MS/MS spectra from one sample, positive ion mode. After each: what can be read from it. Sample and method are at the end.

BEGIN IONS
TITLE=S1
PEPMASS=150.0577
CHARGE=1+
84.0449 100 C4H6NO+ loss of CH6OS
135.0298 31
102.0539 20 C4H8NO2+ loss of CH4S
110.0337 13
87.0266 12 C4H7S+ loss of CH5NO2
148.1338 11
95.0599 9
85.0488 9
61.0107 8 C2H5S+ loss of C3H7NO2
74.0267 7
84.0797 6 C5H10N+ loss of H2O2S
133.0292 5
128.0475 5
86.9925 5
END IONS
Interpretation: Composition C5H12NO2S+; not identified further. Class: Carboxylic acids and derivatives. Confidence 1.00. Retention time: 22 s.

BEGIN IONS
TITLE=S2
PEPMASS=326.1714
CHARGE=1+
280.1651 100 C14H22N3O3+ loss of CH2O2
120.0803 35 C8H10N+
136.0740 24
110.0702 23 C5H8N3+
326.1711 22 C15H24N3O5+ precursor
86.0956 16 C5H12N+
70.0660 14
116.0707 13 C5H10NO2+
281.1694 12
84.0817 12
253.1550 10 C13H21N2O3+ loss of C2H3NO2
130.0863 9 C6H12NO2+ loss of C9H12N2O3
194.1156 8 C11H16NO2+ loss of C4H8N2O3
262.1540 8 C14H20N3O2+ loss of CH2O2 + H2O
185.1642 7 C10H21N2O+ loss of C5H3NO4
244.1638 7 C11H22N3O3+ loss of C4H2O2
192.1025 6
129.1040 6
END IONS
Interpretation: Composition C15H24N3O5+; not identified further. Confidence 0.99. Retention time: 211 s.

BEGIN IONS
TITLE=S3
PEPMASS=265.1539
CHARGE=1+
120.0804 100 C8H10N+ loss of C6H11NO3
72.0820 23
103.0540 14 C8H7+ loss of C6H14N2O3
116.0704 12 C5H10NO2+ loss of C9H11NO
166.0843 8
121.0837 6
110.0728 5
70.0668 5
86.0966 4
END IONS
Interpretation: Ion C14H21N2O3+, likely [M+H]+ of C14H20N2O3; structure open. Confidence 0.73. Retention time: 212 s.
Chance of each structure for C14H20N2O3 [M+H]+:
  Valylphenylalanine, CC(C)C(N)C(=O)NC(Cc1ccccc1)C(=O)O (0.26)
  Feruloylputrescine, COc1cc(C=CC(=O)NCCCCN)ccc1O (0.11)
  other (0.63)

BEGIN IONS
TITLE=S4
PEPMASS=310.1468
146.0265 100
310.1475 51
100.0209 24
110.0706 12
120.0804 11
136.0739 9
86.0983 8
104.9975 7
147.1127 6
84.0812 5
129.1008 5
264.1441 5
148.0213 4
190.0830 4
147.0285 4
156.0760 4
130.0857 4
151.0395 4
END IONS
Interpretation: No annotation. Retention time: 212 s.

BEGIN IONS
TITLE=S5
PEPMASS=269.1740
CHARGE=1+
133.0999 100 C10H13+ loss of C5H12O4
105.0700 65 C8H9+ loss of C7H16O4
93.0698 56 C7H9+ loss of C8H16O4
147.1169 55 C11H15+ loss of C4H10O4
179.1050 51 C11H15O2+ loss of C4H10O2
107.0855 48 C8H11+ loss of C7H14O4
173.1313 46 C13H17+ loss of C2H8O4
109.1015 44 C8H13+ loss of C7H12O4
145.1011 41 C11H13+ loss of C4H12O4
149.0959 39 C10H13O+ loss of C5H12O3
119.0856 39 C9H11+ loss of C6H14O4
95.0857 39 C7H11+ loss of C8H14O4
149.1321 38 C11H17+ loss of C4H8O4
131.0847 35 C10H11+ loss of C5H14O4
191.1430 35 C13H19O+ loss of C2H6O3
107.0489 34 C7H7O+ loss of C8H18O3
193.1216 29 C12H17O2+ loss of C3H8O2
159.1140 29
END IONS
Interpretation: Composition C15H25O4+; not identified further. Class: Prenol lipids. Confidence 1.00. Retention time: 222 s.
Chance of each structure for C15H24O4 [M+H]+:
  Deoxydihydro-artemisinin, CC1CCC2C(C)C(O)OC3OC4(C)CCC1C32O4 (0.06)
  CC1CCC2C(C)COC3OC4(C)CCC1C32OO4 (0.04)
  other (0.90)

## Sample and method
Organism or sample type: Mus musculus
Instrument: maXis
Preparation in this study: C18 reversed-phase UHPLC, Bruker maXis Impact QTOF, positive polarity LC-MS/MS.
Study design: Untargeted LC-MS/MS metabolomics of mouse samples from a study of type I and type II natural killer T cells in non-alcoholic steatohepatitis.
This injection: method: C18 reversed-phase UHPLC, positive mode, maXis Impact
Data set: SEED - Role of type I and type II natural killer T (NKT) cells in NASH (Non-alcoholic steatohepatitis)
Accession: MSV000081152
